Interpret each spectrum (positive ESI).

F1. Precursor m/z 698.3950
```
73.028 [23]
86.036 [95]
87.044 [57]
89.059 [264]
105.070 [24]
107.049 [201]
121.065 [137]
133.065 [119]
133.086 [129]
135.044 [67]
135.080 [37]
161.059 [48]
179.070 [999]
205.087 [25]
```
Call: C32H60NO15+; most likely C32H56O15 as [M+NH4]+. No structure assigned. Confidence 0.97. RT 11.9 min.
Fragment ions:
87.044 C4H7O2+
89.059 C4H9O2+
107.049 C7H7O+
121.065 C8H9O+
133.065 C9H9O+
133.086 C6H13O3+
135.044 C8H7O2+
161.059 C10H9O2+
179.070 C10H11O3+
Possible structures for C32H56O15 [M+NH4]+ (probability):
19% O=C(COc1ccccc1)OCCOCCOCCOCCOCCOCCOCCOCCOCCOCCOCCOCCO (in silico)
81% none of these

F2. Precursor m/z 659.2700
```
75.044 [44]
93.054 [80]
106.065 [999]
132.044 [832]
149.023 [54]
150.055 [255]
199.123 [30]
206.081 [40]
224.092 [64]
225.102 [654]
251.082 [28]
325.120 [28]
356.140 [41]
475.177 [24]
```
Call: C35H39N4O9+; most likely C35H38N4O9 as [M+H]+. No structure assigned. Confidence 0.91. RT 12.5 min.
Fragment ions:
75.044 C3H7O2+
93.054 C3H9O3+
106.065 C7H8N+
132.044 C8H6NO+
149.023 C8H5O3+
150.055 C8H8NO2+
206.081 C11H12NO3+
224.092 C11H14NO4+
225.102 C14H13N2O+
356.140 C22H18N3O2+
Possible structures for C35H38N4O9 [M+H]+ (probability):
20% O=C(Nc1ccc(Cc2ccc(NC(=O)OCC(O)CO)cc2)cc1)Nc1ccc(Cc2ccc(NC(=O)OCC(O)CO)cc2)cc1 (in silico)
80% none of these

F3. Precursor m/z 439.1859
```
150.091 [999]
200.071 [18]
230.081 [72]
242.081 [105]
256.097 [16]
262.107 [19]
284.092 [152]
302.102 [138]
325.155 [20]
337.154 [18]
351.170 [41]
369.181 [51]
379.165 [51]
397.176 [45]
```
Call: The ion is C24H27N2O6+. Confidence 0.95. RT 12.5 min.
Fragment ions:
150.091 C9H12NO+
230.081 C13H12NO3+
242.081 C14H12NO3+
284.092 C16H14NO4+
302.102 C16H16NO5+
351.170 C21H23N2O3+ (loss of C3H4O3)
369.181 C21H25N2O4+ (loss of C3H2O2)
379.165 C22H23N2O4+ (loss of C2H4O2)
397.176 C22H25N2O5+ (loss of C2H2O)

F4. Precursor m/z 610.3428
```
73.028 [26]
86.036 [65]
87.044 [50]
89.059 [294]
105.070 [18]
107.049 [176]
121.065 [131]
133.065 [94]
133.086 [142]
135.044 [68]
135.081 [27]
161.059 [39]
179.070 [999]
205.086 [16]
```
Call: C28H52NO13+; most likely C28H48O13 as [M+NH4]+. No structure assigned. Likely class: Benzene and substituted derivatives. Confidence 0.99. RT 11.6 min.
Fragment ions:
87.044 C4H7O2+
89.059 C4H9O2+
107.049 C7H7O+
121.065 C8H9O+
133.065 C9H9O+
133.086 C6H13O3+
135.044 C8H7O2+
179.070 C10H11O3+
Possible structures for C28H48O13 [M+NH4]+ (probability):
20% O=C(COc1ccccc1)OCCOCCOCCOCCOCCOCCOCCOCCOCCOCCO (in silico)
80% none of these

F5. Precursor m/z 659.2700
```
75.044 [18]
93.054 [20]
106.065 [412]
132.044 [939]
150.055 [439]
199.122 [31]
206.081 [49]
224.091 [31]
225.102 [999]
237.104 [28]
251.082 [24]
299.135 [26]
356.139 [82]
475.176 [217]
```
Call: C35H39N4O9+; most likely C35H38N4O9 as [M+H]+. No structure assigned. Confidence 0.91. RT 12.9 min.
Fragment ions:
106.065 C7H8N+
132.044 C8H6NO+
150.055 C8H8NO2+
206.081 C11H12NO3+
225.102 C14H13N2O+
356.139 C22H18N3O2+
475.176 C28H27O7+
Possible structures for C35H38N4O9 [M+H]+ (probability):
20% O=C(Nc1ccc(Cc2ccc(NC(=O)OCC(O)CO)cc2)cc1)Nc1ccc(Cc2ccc(NC(=O)OCC(O)CO)cc2)cc1 (in silico)
80% none of these

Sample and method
Source given for the study: environmental samples
Mass spectrometer: Q Exactive
Preparation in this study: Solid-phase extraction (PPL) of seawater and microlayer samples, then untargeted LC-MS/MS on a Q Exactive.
Material: dissolved organic matter
Extract: solid-phase extraction (PPL)
Setting: seaspray mesocosm
Title: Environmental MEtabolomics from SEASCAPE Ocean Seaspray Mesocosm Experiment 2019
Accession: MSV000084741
